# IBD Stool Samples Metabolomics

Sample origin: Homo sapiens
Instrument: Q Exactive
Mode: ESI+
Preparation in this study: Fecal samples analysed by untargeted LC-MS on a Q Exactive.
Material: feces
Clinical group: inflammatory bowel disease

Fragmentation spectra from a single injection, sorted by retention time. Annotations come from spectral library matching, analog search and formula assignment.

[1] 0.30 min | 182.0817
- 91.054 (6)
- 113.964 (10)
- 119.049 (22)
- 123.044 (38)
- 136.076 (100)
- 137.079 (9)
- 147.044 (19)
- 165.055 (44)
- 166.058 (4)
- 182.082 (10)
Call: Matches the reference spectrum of Tyrosine. Formula C9H11NO3, ion [M+H]+, structure NC(Cc1ccc(O)cc1)C(=O)O. A positional isomer or stereoisomer could give the same spectrum. Class: Organic acids and derivatives / Carboxylic acids and derivatives.
Peaks: 182.082 = C9H12NO3+ precursor | 165.055 = C9H9O3+ (NH3 lost) | 147.044 = C9H7O2+ (H2O + NH3 lost) | 136.076 = C8H10NO+ (CH2O2 lost) | 123.044 = C7H7O2+ (C2H5NO lost) | 119.049 = C8H7O+ (CH5NO2 lost) | 91.054 = C7H7+ (C2H5NO3 lost)

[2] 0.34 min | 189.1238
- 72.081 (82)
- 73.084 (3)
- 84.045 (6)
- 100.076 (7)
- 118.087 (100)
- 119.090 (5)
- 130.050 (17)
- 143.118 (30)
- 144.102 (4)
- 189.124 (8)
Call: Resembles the [M+H]+ spectrum of Gly-Val (CC(C)C(NC(=O)CN)C(=O)O, m/z 175.1077); the precursor differs by +CH2. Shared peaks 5, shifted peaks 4. That gives C8H16N2O3 ([M+H]+). Probably one more CH2 (methylated form or homolog); the site is not known. The formula is firmer than the structure.
Peaks: 189.124 = C8H17N2O3+ precursor | 144.102 = C7H14NO2+ (CH3NO lost) | 143.118 = C7H15N2O+ (CH2O2 lost) | 118.087 = C5H12NO2+ (C3H5NO lost) | 84.045 = C4H6NO+ (C4H11NO2 lost) | 72.081 = C4H10N+ (C4H7NO3 lost)

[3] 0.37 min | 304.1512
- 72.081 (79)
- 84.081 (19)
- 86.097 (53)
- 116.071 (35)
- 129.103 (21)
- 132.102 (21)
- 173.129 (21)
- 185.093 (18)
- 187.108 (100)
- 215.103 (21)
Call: Likely formula C12H21N3O6 ([M+H]+, ion C12H22N3O6+). Confidence 0.96.
Peaks: 215.103 = C9H15N2O4+ (C3H7NO2 lost) | 187.108 = C8H15N2O3+ (C4H7NO3 lost) | 185.093 = C8H13N2O3+ (C4H9NO3 lost) | 173.129 = C8H17N2O2+ (C4H5NO4 lost) | 132.102 = C6H14NO2+ (C6H8N2O4 lost) | 129.103 = C6H13N2O+ (C6H9NO5 lost) | 116.071 = C5H10NO2+ (C7H12N2O4 lost) | 86.097 = C5H12N+ | 84.081 = C5H10N+ | 72.081 = C4H10N+

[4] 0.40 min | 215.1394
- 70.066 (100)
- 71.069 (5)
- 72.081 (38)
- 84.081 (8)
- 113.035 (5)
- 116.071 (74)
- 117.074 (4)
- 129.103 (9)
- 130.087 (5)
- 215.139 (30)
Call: Formula C10H18N2O3, ion [M+H]+. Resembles Valylproline (CC(C)C(N)C(=O)N1CCCC1C(=O)O) but not peak for peak; possibly an isomer. Could also be H-Pro-Val-OH (CC(C)C(NC(=O)C1CCCN1)C(=O)O). Class: Organic acids and derivatives > Carboxylic acids and derivatives.
Peaks: 215.139 = C10H19N2O3+ precursor | 130.087 = C6H12NO2+ (C4H7NO lost) | 129.103 = C6H13N2O+ (C4H6O2 lost) | 116.071 = C5H10NO2+ (C5H9NO lost) | 84.081 = C5H10N+ (C5H9NO3 lost) | 72.081 = C4H10N+ (C6H9NO3 lost) | 70.066 = C4H8N+ (C6H11NO3 lost)

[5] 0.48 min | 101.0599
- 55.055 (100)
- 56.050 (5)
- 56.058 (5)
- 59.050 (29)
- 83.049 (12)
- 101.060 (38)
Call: Ion formula C5H9O2+; adduct and structure open. Confidence 1.00.
Peaks: 101.060 = C5H9O2+ precursor | 83.049 = C5H7O+ (H2O lost) | 59.050 = C3H7O+ (C2H2O lost) | 55.055 = C4H7+ (CH2O2 lost)

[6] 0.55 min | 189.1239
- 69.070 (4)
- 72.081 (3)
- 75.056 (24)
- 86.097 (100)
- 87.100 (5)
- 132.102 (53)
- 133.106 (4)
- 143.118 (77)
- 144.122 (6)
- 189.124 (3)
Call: Ion formula C8H17N2O3+; adduct and structure open. Likely class: Carboxylic acids and derivatives. Confidence 1.00.
Peaks: 189.124 = C8H17N2O3+ precursor | 143.118 = C7H15N2O+ (CH2O2 lost) | 132.102 = C6H14NO2+ (C2H3NO lost) | 86.097 = C5H12N+ (C3H5NO3 lost) | 75.056 = C2H7N2O+ (C6H10O2 lost)

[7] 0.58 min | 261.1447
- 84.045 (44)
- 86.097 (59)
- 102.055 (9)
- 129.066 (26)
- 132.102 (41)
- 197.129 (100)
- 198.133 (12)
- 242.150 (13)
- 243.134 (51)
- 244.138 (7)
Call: Ion formula C11H21N2O5+; adduct and structure open. Likely class: Carboxylic acids and derivatives. Confidence 1.00.
Peaks: 243.134 = C11H19N2O4+ (H2O lost) | 197.129 = C10H17N2O2+ (CH2O2 + H2O lost) | 132.102 = C6H14NO2+ (C5H7NO3 lost) | 129.066 = C5H9N2O2+ (C6H12O3 lost) | 102.055 = C4H8NO2+ (C7H13NO3 lost) | 86.097 = C5H12N+ (C6H9NO5 lost) | 84.045 = C4H6NO+ (C7H15NO4 lost)

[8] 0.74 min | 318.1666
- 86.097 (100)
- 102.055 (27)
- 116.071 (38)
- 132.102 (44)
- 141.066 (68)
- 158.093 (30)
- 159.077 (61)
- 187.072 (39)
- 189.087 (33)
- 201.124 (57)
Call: Likely formula C13H23N3O6 ([M+H]+, ion C13H24N3O6+). Confidence 0.94.
Peaks: 201.124 = C9H17N2O3+ (C4H7NO3 lost) | 189.087 = C7H13N2O4+ (C6H11NO2 lost) | 187.072 = C7H11N2O4+ (C6H13NO2 lost) | 159.077 = C6H11N2O3+ (C7H13NO3 lost) | 158.093 = C6H12N3O2+ (C7H12O4 lost) | 141.066 = C6H9N2O2+ (C7H15NO4 lost) | 132.102 = C6H14NO2+ (C7H10N2O4 lost) | 116.071 = C5H10NO2+ | 102.055 = C4H8NO2+ | 86.097 = C5H12N+
Structure candidates for C13H23N3O6 [M+H]+, most likely first: Glu-Gly-Ile, CCC(C)C(NC(=O)CNC(=O)C(N)CCC(=O)O)C(=O)O (9%) | Glu-Gly-Leu, CC(C)CC(NC(=O)CNC(=O)C(N)CCC(=O)O)C(=O)O (4%) | Gly-Glu-Ile, CCC(C)C(NC(=O)C(CCC(=O)O)NC(=O)CN)C(=O)O (4%) | Gly-Glu-Leu, CC(C)CC(NC(=O)C(CCC(=O)O)NC(=O)CN)C(=O)O (3%) | other (80%)

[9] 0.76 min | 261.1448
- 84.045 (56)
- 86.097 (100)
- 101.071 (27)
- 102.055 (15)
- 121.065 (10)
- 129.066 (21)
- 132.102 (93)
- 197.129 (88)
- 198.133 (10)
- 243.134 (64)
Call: Likely formula C11H20N2O5 ([M+H]+, ion C11H21N2O5+). Likely class: Carboxylic acids and derivatives. Confidence 0.97.
Peaks: 243.134 = C11H19N2O4+ (H2O lost) | 197.129 = C10H17N2O2+ (CH2O2 + H2O lost) | 132.102 = C6H14NO2+ (C5H7NO3 lost) | 129.066 = C5H9N2O2+ (C6H12O3 lost) | 121.065 = C8H9O+ (C3H12N2O4 lost) | 102.055 = C4H8NO2+ (C7H13NO3 lost) | 101.071 = C4H9N2O+ (C7H12O4 lost) | 86.097 = C5H12N+ (C6H9NO5 lost) | 84.045 = C4H6NO+ (C7H15NO4 lost)
Structure candidates for C11H20N2O5 [M+H]+, most likely first: glutamylisoleucine, CCC(C)C(NC(=O)C(N)CCC(=O)O)C(=O)O (43%) | Glu-Leu, CC(C)CC(NC(=O)C(N)CCC(=O)O)C(=O)O (3%) | gamma-Glu-Ile, CCC(C)C(NC(=O)CCC(N)C(=O)O)C(=O)O (3%) | other (51%)

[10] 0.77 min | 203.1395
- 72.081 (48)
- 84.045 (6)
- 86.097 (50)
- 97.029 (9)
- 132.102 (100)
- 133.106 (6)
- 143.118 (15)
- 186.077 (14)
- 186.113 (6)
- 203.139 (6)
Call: Likely formula C9H18N2O3 ([M+H]+, ion C9H19N2O3+). Likely class: Carboxylic acids and derivatives. Confidence 0.93.
Peaks: 203.139 = C9H19N2O3+ precursor | 186.113 = C9H16NO3+ (NH3 lost) | 143.118 = C7H15N2O+ (C2H4O2 lost) | 132.102 = C6H14NO2+ (C3H5NO lost) | 97.029 = C5H5O2+ (C4H14N2O lost) | 86.097 = C5H12N+ (C4H7NO3 lost) | 84.045 = C4H6NO+ (C5H13NO2 lost) | 72.081 = C4H10N+ (C5H9NO3 lost)

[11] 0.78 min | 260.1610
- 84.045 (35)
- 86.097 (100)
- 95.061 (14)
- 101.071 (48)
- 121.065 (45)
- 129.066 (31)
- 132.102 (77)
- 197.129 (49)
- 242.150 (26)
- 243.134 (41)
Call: Likely formula C11H21N3O4 ([M+H]+, ion C11H22N3O4+). Likely class: Carboxylic acids and derivatives. Confidence 0.97.
Peaks: 243.134 = C11H19N2O4+ (NH3 lost) | 242.150 = C11H20N3O3+ (H2O lost) | 197.129 = C10H17N2O2+ (CH5NO2 lost) | 132.102 = C6H14NO2+ (C5H8N2O2 lost) | 129.066 = C5H9N2O2+ (C6H13NO2 lost) | 121.065 = C8H9O+ (C3H13N3O3 lost) | 101.071 = C4H9N2O+ (C7H13NO3 lost) | 95.061 = C5H7N2+ (C6H15NO4 lost) | 86.097 = C5H12N+ (C6H10N2O4 lost) | 84.045 = C4H6NO+ (C7H16N2O3 lost)

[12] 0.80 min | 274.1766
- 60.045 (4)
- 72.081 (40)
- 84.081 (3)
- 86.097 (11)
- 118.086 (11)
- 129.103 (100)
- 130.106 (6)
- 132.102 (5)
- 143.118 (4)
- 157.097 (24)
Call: Likely formula C12H23N3O4 ([M+H]+, ion C12H24N3O4+). Confidence 0.98.
Peaks: 157.097 = C7H13N2O2+ (C5H11NO2 lost) | 132.102 = C6H14NO2+ (C6H10N2O2 lost) | 129.103 = C6H13N2O+ (C6H11NO3 lost) | 118.086 = C5H12NO2+ (C7H12N2O2 lost) | 86.097 = C5H12N+ (C7H12N2O4 lost) | 72.081 = C4H10N+
Structure candidates for C12H23N3O4 [M+H]+, most likely first: Gly-Val-Val, CC(C)C(NC(=O)C(NC(=O)CN)C(C)C)C(=O)O (45%) | Val-Gly-Val, CC(C)C(N)C(=O)NCC(=O)NC(C(=O)O)C(C)C (5%) | other (50%)

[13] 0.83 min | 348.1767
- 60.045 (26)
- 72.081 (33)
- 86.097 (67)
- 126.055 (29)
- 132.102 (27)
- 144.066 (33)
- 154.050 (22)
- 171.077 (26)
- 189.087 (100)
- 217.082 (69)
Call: Likely formula C14H25N3O7 ([M+H]+, ion C14H26N3O7+). Confidence 0.97.
Peaks: 217.082 = C8H13N2O5+ (C6H13NO2 lost) | 189.087 = C7H13N2O4+ (C7H13NO3 lost) | 171.077 = C7H11N2O3+ (C7H15NO4 lost) | 154.050 = C7H8NO3+ (C7H18N2O4 lost) | 144.066 = C6H10NO3+ | 132.102 = C6H14NO2+ | 126.055 = C6H8NO2+ | 86.097 = C5H12N+ | 72.081 = C4H10N+ | 60.045 = C2H6NO+

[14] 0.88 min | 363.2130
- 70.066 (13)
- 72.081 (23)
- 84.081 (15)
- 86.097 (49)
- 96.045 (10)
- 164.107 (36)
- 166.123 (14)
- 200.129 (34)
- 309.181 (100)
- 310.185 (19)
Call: Likely formula C16H30N2O7 ([M+H]+, ion C16H31N2O7+). Confidence 0.96.
Peaks: 309.181 = C16H25N2O4+ (3 H2O lost) | 200.129 = C10H18NO3+ (C6H13NO4 lost) | 166.123 = C10H16NO+ (C6H15NO6 lost) | 164.107 = C10H14NO+ (C6H17NO6 lost) | 96.045 = C5H6NO+ | 86.097 = C5H12N+ | 84.081 = C5H10N+ | 72.081 = C4H10N+ | 70.066 = C4H8N+

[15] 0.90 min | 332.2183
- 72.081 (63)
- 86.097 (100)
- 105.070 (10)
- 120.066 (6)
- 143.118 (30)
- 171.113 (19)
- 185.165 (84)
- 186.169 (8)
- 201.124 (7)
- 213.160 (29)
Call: Likely formula C15H29N3O5 ([M+H]+, ion C15H30N3O5+). Confidence 0.98.
Peaks: 213.160 = C11H21N2O2+ (C4H9NO3 lost) | 201.124 = C9H17N2O3+ (C6H13NO2 lost) | 185.165 = C10H21N2O+ (C5H9NO4 lost) | 171.113 = C8H15N2O2+ (C7H15NO3 lost) | 143.118 = C7H15N2O+ (C8H15NO4 lost) | 120.066 = C4H10NO3+ | 105.070 = C8H9+ | 86.097 = C5H12N+ | 72.081 = C4H10N+
Structure candidates for C15H29N3O5 [M+H]+, most likely first: Leu-Val-Thr, CC(C)CC(N)C(=O)NC(C(=O)NC(C(=O)O)C(C)O)C(C)C (9%) | Ile-Val-Thr, CCC(C)C(N)C(=O)NC(C(=O)NC(C(=O)O)C(C)O)C(C)C (3%) | other (88%)

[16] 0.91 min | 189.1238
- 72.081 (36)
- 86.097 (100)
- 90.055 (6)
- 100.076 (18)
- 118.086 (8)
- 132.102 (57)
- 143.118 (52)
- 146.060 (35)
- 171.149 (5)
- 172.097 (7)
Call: Ion formula C8H17N2O3+; adduct and structure open. Likely class: Carboxylic acids and derivatives. Confidence 1.00.
Peaks: 172.097 = C8H14NO3+ (NH3 lost) | 143.118 = C7H15N2O+ (CH2O2 lost) | 132.102 = C6H14NO2+ (C2H3NO lost) | 118.086 = C5H12NO2+ (C3H5NO lost) | 100.076 = C5H10NO+ (C3H7NO2 lost) | 90.055 = C3H8NO2+ (C5H9NO lost) | 86.097 = C5H12N+ (C3H5NO3 lost) | 72.081 = C4H10N+ (C4H7NO3 lost)

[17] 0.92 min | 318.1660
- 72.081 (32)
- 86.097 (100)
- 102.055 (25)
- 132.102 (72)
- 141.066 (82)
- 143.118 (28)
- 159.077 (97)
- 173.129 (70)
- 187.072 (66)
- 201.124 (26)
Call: Likely formula C13H23N3O6 ([M+H]+, ion C13H24N3O6+). Confidence 1.00.
Peaks: 201.124 = C9H17N2O3+ (C4H7NO3 lost) | 187.072 = C7H11N2O4+ (C6H13NO2 lost) | 173.129 = C8H17N2O2+ (C5H7NO4 lost) | 159.077 = C6H11N2O3+ (C7H13NO3 lost) | 143.118 = C7H15N2O+ (C6H9NO5 lost) | 141.066 = C6H9N2O2+ (C7H15NO4 lost) | 132.102 = C6H14NO2+ (C7H10N2O4 lost) | 102.055 = C4H8NO2+ | 86.097 = C5H12N+ | 72.081 = C4H10N+

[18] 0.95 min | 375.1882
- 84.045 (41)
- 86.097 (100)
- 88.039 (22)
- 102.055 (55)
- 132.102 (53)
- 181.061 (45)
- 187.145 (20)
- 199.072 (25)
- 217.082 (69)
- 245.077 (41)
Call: Likely formula C15H26N4O7 ([M+H]+, ion C15H27N4O7+). Confidence 0.99.
Peaks: 245.077 = C9H13N2O6+ (C6H14N2O lost) | 217.082 = C8H13N2O5+ (C7H14N2O2 lost) | 199.072 = C8H11N2O4+ (C7H16N2O3 lost) | 187.145 = C9H19N2O2+ (C6H8N2O5 lost) | 181.061 = C8H9N2O3+ (C7H18N2O4 lost) | 132.102 = C6H14NO2+ | 102.055 = C4H8NO2+ | 88.039 = C3H6NO2+ | 86.097 = C5H12N+ | 84.045 = C4H6NO+
Structure candidates for C15H26N4O7 [M+H]+, most likely first: Asn-Glu-Ile, CCC(C)C(NC(=O)C(CCC(=O)O)NC(=O)C(N)CC(N)=O)C(=O)O (9%) | Asn-Glu-Leu, CC(C)CC(NC(=O)C(CCC(=O)O)NC(=O)C(N)CC(N)=O)C(=O)O (6%) | other (85%)

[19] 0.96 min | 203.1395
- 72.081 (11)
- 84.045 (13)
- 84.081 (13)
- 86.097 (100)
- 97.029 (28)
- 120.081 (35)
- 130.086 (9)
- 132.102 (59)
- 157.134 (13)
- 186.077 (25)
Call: Ion formula C9H19N2O3+; adduct and structure open. Likely class: Carboxylic acids and derivatives. Confidence 1.00.
Peaks: 157.134 = C8H17N2O+ (CH2O2 lost) | 132.102 = C6H14NO2+ (C3H5NO lost) | 130.086 = C6H12NO2+ (C3H7NO lost) | 120.081 = C8H10N+ (CH9NO3 lost) | 97.029 = C5H5O2+ (C4H14N2O lost) | 86.097 = C5H12N+ (C4H7NO3 lost) | 84.081 = C5H10N+ (C4H9NO3 lost) | 84.045 = C4H6NO+ (C5H13NO2 lost) | 72.081 = C4H10N+ (C5H9NO3 lost)

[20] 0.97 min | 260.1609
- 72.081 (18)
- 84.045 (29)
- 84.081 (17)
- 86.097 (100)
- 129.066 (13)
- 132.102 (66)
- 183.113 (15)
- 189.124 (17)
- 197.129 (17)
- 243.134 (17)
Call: Ion formula C11H22N3O4+; adduct and structure open. Likely class: Carboxylic acids and derivatives. Confidence 1.00.
Peaks: 243.134 = C11H19N2O4+ (NH3 lost) | 197.129 = C10H17N2O2+ (CH5NO2 lost) | 189.124 = C8H17N2O3+ (C3H5NO lost) | 183.113 = C9H15N2O2+ (C2H7NO2 lost) | 132.102 = C6H14NO2+ (C5H8N2O2 lost) | 129.066 = C5H9N2O2+ (C6H13NO2 lost) | 86.097 = C5H12N+ (C6H10N2O4 lost) | 84.081 = C5H10N+ (C6H12N2O4 lost) | 84.045 = C4H6NO+ (C7H16N2O3 lost) | 72.081 = C4H10N+ (C7H12N2O4 lost)

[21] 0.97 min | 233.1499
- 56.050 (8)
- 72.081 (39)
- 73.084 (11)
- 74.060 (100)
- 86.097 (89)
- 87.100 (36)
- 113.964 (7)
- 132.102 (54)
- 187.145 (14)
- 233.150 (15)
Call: Ion formula C10H21N2O4+; adduct and structure open. Likely class: Carboxylic acids and derivatives. May be an in-source fragment. Confidence 1.00.
Peaks: 233.150 = C10H21N2O4+ precursor | 187.145 = C9H19N2O2+ (CH2O2 lost) | 132.102 = C6H14NO2+ (C4H7NO2 lost) | 86.097 = C5H12N+ (C5H9NO4 lost) | 74.060 = C3H8NO+ (C7H13NO3 lost) | 72.081 = C4H10N+ (C6H11NO4 lost) | 56.050 = C3H6N+ (C7H15NO4 lost)

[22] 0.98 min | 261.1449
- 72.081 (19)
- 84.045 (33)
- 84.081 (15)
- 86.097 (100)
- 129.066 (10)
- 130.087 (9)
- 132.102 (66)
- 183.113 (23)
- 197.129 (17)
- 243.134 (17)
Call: Ion formula C11H21N2O5+; adduct and structure open. Likely class: Carboxylic acids and derivatives. Confidence 1.00.
Peaks: 243.134 = C11H19N2O4+ (H2O lost) | 197.129 = C10H17N2O2+ (CH2O2 + H2O lost) | 183.113 = C9H15N2O2+ (C2H6O3 lost) | 132.102 = C6H14NO2+ (C5H7NO3 lost) | 130.087 = C6H12NO2+ (C5H9NO3 lost) | 129.066 = C5H9N2O2+ (C6H12O3 lost) | 86.097 = C5H12N+ (C6H9NO5 lost) | 84.081 = C5H10N+ (C6H11NO5 lost) | 84.045 = C4H6NO+ (C7H15NO4 lost) | 72.081 = C4H10N+ (C7H11NO5 lost)

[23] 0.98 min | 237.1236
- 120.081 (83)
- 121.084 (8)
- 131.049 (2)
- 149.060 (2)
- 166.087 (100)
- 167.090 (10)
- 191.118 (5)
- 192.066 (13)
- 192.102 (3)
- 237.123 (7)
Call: Likely formula C12H16N2O3 ([M+H]+, ion C12H17N2O3+). Likely class: Carboxylic acids and derivatives. Confidence 0.99.
Peaks: 237.123 = C12H17N2O3+ precursor | 192.066 = C10H10NO3+ (C2H7N lost) | 191.118 = C11H15N2O+ (CH2O2 lost) | 166.087 = C9H12NO2+ (C3H5NO lost) | 120.081 = C8H10N+ (C4H7NO3 lost)
Structure candidates for C12H16N2O3 [M+H]+, most likely first: Ala-phe, CC(N)C(=O)NC(Cc1ccccc1)C(=O)O (30%) | other (70%)

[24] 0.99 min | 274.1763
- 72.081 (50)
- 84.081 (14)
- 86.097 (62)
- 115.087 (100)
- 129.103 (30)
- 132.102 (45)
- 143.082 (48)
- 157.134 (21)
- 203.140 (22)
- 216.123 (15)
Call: Likely formula C12H23N3O4 ([M+H]+, ion C12H24N3O4+). Confidence 0.98.
Peaks: 216.123 = C10H18NO4+ (C2H6N2 lost) | 203.140 = C9H19N2O3+ (C3H5NO lost) | 157.134 = C8H17N2O+ (C4H7NO3 lost) | 143.082 = C6H11N2O2+ (C6H13NO2 lost) | 132.102 = C6H14NO2+ (C6H10N2O2 lost) | 129.103 = C6H13N2O+ (C6H11NO3 lost) | 115.087 = C5H11N2O+ (C7H13NO3 lost) | 86.097 = C5H12N+ (C7H12N2O4 lost) | 84.081 = C5H10N+ (C7H14N2O4 lost) | 72.081 = C4H10N+

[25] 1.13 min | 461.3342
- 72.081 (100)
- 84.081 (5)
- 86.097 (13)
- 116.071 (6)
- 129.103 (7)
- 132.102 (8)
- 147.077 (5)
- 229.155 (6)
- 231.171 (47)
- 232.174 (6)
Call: Ion formula C22H45N4O6+; adduct and structure open. Likely class: Carboxylic acids and derivatives. Confidence 0.98.
Peaks: 231.171 = C11H23N2O3+ | 229.155 = C11H21N2O3+ | 147.077 = C5H11N2O3+ | 132.102 = C6H14NO2+ | 129.103 = C6H13N2O+ | 116.071 = C5H10NO2+ | 86.097 = C5H12N+ | 84.081 = C5H10N+ | 72.081 = C4H10N+
Structure candidates for C11H22N2O3 [2M+H]+, most likely first: ValylIsoleucine, CCC(C)C(NC(=O)C(N)C(C)C)C(=O)O (19%) | Valylleucine, CC(C)CC(NC(=O)C(N)C(C)C)C(=O)O (12%) | other (69%)

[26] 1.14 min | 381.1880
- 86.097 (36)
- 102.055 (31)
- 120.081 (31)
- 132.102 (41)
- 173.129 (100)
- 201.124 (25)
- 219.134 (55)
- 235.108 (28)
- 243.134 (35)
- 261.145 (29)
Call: Likely formula C15H28N2O9 ([M+H]+, ion C15H29N2O9+). Likely class: Carboxylic acids and derivatives. Confidence 0.97.
Peaks: 261.145 = C11H21N2O5+ (C4H8O4 lost) | 243.134 = C11H19N2O4+ (C4H10O5 lost) | 235.108 = C12H15N2O3+ (C3H14O6 lost) | 219.134 = C9H19N2O4+ (C6H10O5 lost) | 201.124 = C9H17N2O3+ (C6H12O6 lost) | 173.129 = C8H17N2O2+ | 132.102 = C6H14NO2+ | 120.081 = C8H10N+ | 102.055 = C4H8NO2+ | 86.097 = C5H12N+

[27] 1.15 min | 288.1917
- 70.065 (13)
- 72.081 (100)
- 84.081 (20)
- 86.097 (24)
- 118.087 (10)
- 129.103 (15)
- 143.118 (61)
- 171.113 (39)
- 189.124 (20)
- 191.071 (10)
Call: Likely formula C13H25N3O4 ([M+H]+, ion C13H26N3O4+). Confidence 0.97.
Peaks: 189.124 = C8H17N2O3+ (C5H9NO lost) | 171.113 = C8H15N2O2+ (C5H11NO2 lost) | 143.118 = C7H15N2O+ (C6H11NO3 lost) | 129.103 = C6H13N2O+ (C7H13NO3 lost) | 118.087 = C5H12NO2+ (C8H14N2O2 lost) | 86.097 = C5H12N+ | 84.081 = C5H10N+ | 72.081 = C4H10N+ | 70.065 = C4H8N+
Structure candidates for C13H25N3O4 [M+H]+, most likely first: Ala-Val-Val, CC(N)C(=O)NC(C(=O)NC(C(=O)O)C(C)C)C(C)C (35%) | Val-Ala-Val, CC(NC(=O)C(N)C(C)C)C(=O)NC(C(=O)O)C(C)C (4%) | other (61%)

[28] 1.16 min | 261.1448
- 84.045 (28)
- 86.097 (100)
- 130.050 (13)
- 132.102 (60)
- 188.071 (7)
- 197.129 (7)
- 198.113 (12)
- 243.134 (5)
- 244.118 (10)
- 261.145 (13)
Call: gamma-Glutamylleucine, C11H20N2O5, [M+H]+, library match (level 2). SMILES C(C(C)C)C(N=C(O)CCC(N)C(=O)O)C(=O)O No standard was run, so an isomer is possible. Belongs to Organic acids and derivatives > Carboxylic acids and derivatives. May be an in-source fragment of 26.
Peaks: 261.145 = C11H21N2O5+ precursor | 244.118 = C11H18NO5+ (NH3 lost) | 243.134 = C11H19N2O4+ (H2O lost) | 198.113 = C10H16NO3+ (CH5NO2 lost) | 132.102 = C6H14NO2+ (C5H7NO3 lost) | 130.050 = C5H8NO3+ (C6H13NO2 lost) | 86.097 = C5H12N+ (C6H9NO5 lost) | 84.045 = C4H6NO+ (C7H15NO4 lost)

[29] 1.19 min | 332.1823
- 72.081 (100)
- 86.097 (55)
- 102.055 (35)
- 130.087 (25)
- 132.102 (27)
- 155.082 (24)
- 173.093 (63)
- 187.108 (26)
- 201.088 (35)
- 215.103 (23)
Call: Likely formula C14H25N3O6 ([M+H]+, ion C14H26N3O6+). Confidence 0.96.
Peaks: 215.103 = C9H15N2O4+ (C5H11NO2 lost) | 201.088 = C8H13N2O4+ (C6H13NO2 lost) | 187.108 = C8H15N2O3+ (C6H11NO3 lost) | 173.093 = C7H13N2O3+ (C7H13NO3 lost) | 155.082 = C7H11N2O2+ (C7H15NO4 lost) | 132.102 = C6H14NO2+ | 130.087 = C6H12NO2+ | 102.055 = C4H8NO2+ | 86.097 = C5H12N+ | 72.081 = C4H10N+

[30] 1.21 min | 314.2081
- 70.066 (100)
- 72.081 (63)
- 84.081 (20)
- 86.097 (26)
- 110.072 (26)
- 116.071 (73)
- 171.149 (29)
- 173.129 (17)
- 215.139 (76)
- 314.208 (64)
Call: Likely formula C15H27N3O4 ([M+H]+, ion C15H28N3O4+). Confidence 0.93.
Peaks: 314.208 = C15H28N3O4+ precursor | 215.139 = C10H19N2O3+ (C5H9NO lost) | 173.129 = C8H17N2O2+ (C7H11NO2 lost) | 171.149 = C9H19N2O+ (C6H9NO3 lost) | 116.071 = C5H10NO2+ (C10H18N2O2 lost) | 110.072 = C5H8N3+ | 86.097 = C5H12N+ | 84.081 = C5H10N+ | 72.081 = C4H10N+ | 70.066 = C4H8N+

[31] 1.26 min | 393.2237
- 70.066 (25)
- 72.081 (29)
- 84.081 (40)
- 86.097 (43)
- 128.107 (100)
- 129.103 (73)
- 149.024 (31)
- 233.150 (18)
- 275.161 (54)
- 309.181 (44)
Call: Tentative composition C17H33N2O8+. Confidence 0.59.
Peaks: 309.181 = C16H25N2O4+ (CH8O4 lost) | 275.161 = C12H23N2O5+ (C5H10O3 lost) | 233.150 = C10H21N2O4+ (C7H12O4 lost) | 149.024 = C8H5O3+ | 129.103 = C6H13N2O+ | 128.107 = C7H14NO+ | 86.097 = C5H12N+ | 84.081 = C5H10N+ | 72.081 = C4H10N+ | 70.066 = C4H8N+

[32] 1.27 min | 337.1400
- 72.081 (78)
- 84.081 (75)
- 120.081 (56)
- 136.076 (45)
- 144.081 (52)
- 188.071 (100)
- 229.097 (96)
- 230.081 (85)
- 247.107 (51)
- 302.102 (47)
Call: Likely formula C16H20N2O6 ([M+H]+, ion C16H21N2O6+). Confidence 0.86.
Peaks: 302.102 = C16H16NO5+ (H2O + NH3 lost) | 247.107 = C13H15N2O3+ (C3H6O3 lost) | 230.081 = C13H12NO3+ (C3H9NO3 lost) | 229.097 = C13H13N2O2+ (C3H8O4 lost) | 188.071 = C11H10NO2+ (C5H11NO4 lost) | 144.081 = C10H10N+ (C6H11NO6 lost) | 136.076 = C8H10NO+ | 120.081 = C8H10N+ | 84.081 = C5H10N+ | 72.081 = C4H10N+

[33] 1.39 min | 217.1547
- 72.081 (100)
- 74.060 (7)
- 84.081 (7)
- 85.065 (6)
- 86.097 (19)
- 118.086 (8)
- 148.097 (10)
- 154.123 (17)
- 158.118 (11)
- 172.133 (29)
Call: Likely formula C10H20N2O3 ([M+H]+, ion C10H21N2O3+). Likely class: Carboxylic acids and derivatives. Confidence 0.93.
Peaks: 172.133 = C9H18NO2+ (CH3NO lost) | 158.118 = C8H16NO2+ (C2H5NO lost) | 154.123 = C9H16NO+ (CH5NO2 lost) | 148.097 = C6H14NO3+ (C4H7N lost) | 118.086 = C5H12NO2+ (C5H9NO lost) | 86.097 = C5H12N+ (C5H9NO3 lost) | 85.065 = C5H9O+ (C5H12N2O2 lost) | 84.081 = C5H10N+ (C5H11NO3 lost) | 74.060 = C3H8NO+ (C7H13NO2 lost) | 72.081 = C4H10N+ (C6H11NO3 lost)

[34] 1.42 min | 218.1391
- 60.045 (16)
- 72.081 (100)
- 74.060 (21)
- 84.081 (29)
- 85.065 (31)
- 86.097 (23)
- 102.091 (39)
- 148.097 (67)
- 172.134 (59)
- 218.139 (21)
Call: Ion formula C10H20NO4+; adduct and structure open. Likely class: Carboxylic acids and derivatives. Confidence 1.00.
Peaks: 218.139 = C10H20NO4+ precursor | 172.134 = C9H18NO2+ (CH2O2 lost) | 148.097 = C6H14NO3+ (C4H6O lost) | 102.091 = C5H12NO+ (C5H8O3 lost) | 86.097 = C5H12N+ (C5H8O4 lost) | 85.065 = C5H9O+ (C5H11NO3 lost) | 84.081 = C5H10N+ (C5H10O4 lost) | 74.060 = C3H8NO+ (C7H12O3 lost) | 72.081 = C4H10N+ (C6H10O4 lost) | 60.045 = C2H6NO+ (C8H14O3 lost)

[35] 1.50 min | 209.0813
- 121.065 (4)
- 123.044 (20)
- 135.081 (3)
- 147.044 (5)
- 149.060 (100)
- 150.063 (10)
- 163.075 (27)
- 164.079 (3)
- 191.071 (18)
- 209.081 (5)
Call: Ion formula C11H13O4+; adduct and structure open. Confidence 1.00.
Peaks: 209.081 = C11H13O4+ precursor | 191.071 = C11H11O3+ (H2O lost) | 163.075 = C10H11O2+ (CH2O2 lost) | 149.060 = C9H9O2+ (C2H4O2 lost) | 147.044 = C9H7O2+ (C2H6O2 lost) | 123.044 = C7H7O2+ (C4H6O2 lost)

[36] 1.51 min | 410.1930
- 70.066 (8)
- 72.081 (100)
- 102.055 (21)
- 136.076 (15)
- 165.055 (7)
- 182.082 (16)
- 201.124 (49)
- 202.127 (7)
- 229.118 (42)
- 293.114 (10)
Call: Likely formula C19H27N3O7 ([M+H]+, ion C19H28N3O7+). Likely class: Polypeptides. Confidence 0.99.
Peaks: 293.114 = C14H17N2O5+ (C5H11NO2 lost) | 229.118 = C10H17N2O4+ (C9H11NO3 lost) | 201.124 = C9H17N2O3+ | 182.082 = C9H12NO3+ | 165.055 = C9H9O3+ | 136.076 = C8H10NO+ | 102.055 = C4H8NO2+ | 72.081 = C4H10N+ | 70.066 = C4H8N+
Structure candidates for C19H27N3O7 [M+H]+, most likely first: Val-Glu-Tyr, CC(C)C(N)C(=O)NC(CCC(=O)O)C(=O)NC(Cc1ccc(O)cc1)C(=O)O (44%) | Glu-Val-Tyr, CC(C)C(NC(=O)C(N)CCC(=O)O)C(=O)NC(Cc1ccc(O)cc1)C(=O)O (5%) | other (51%)

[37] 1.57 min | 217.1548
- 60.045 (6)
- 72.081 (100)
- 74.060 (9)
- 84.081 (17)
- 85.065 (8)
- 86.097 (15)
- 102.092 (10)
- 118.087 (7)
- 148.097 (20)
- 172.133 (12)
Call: Likely formula C10H20N2O3 ([M+H]+, ion C10H21N2O3+). Likely class: Carboxylic acids and derivatives. Confidence 0.96.
Peaks: 172.133 = C9H18NO2+ (CH3NO lost) | 148.097 = C6H14NO3+ (C4H7N lost) | 118.087 = C5H12NO2+ (C5H9NO lost) | 102.092 = C5H12NO+ (C5H9NO2 lost) | 86.097 = C5H12N+ (C5H9NO3 lost) | 85.065 = C5H9O+ (C5H12N2O2 lost) | 84.081 = C5H10N+ (C5H11NO3 lost) | 74.060 = C3H8NO+ (C7H13NO2 lost) | 72.081 = C4H10N+ (C6H11NO3 lost) | 60.045 = C2H6NO+ (C8H15NO2 lost)
Structure candidates for C10H20N2O3 [M+H]+, most likely first: Valylvaline, CC(C)C(N)C(=O)NC(C(=O)O)C(C)C (25%) | 2-(2-aminopentanoylamino)-3-methylbutanoic acid, CCCC(N)C(=O)NC(C(=O)O)C(C)C (3%) | other (72%)

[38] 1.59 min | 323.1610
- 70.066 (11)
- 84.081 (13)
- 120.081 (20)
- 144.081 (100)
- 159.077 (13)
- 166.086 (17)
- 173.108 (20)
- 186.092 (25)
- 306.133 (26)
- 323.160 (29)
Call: Tentative composition C16H23N2O5+. Confidence 0.55.
Peaks: 323.160 = C16H23N2O5+ precursor | 186.092 = C12H12NO+ (C4H11NO4 lost) | 173.108 = C11H13N2+ (C5H10O5 lost) | 166.086 = C9H12NO2+ (C7H11NO3 lost) | 159.077 = C6H11N2O3+ (C10H12O2 lost) | 144.081 = C10H10N+ (C6H13NO5 lost) | 120.081 = C8H10N+ | 84.081 = C5H10N+ | 70.066 = C4H8N+
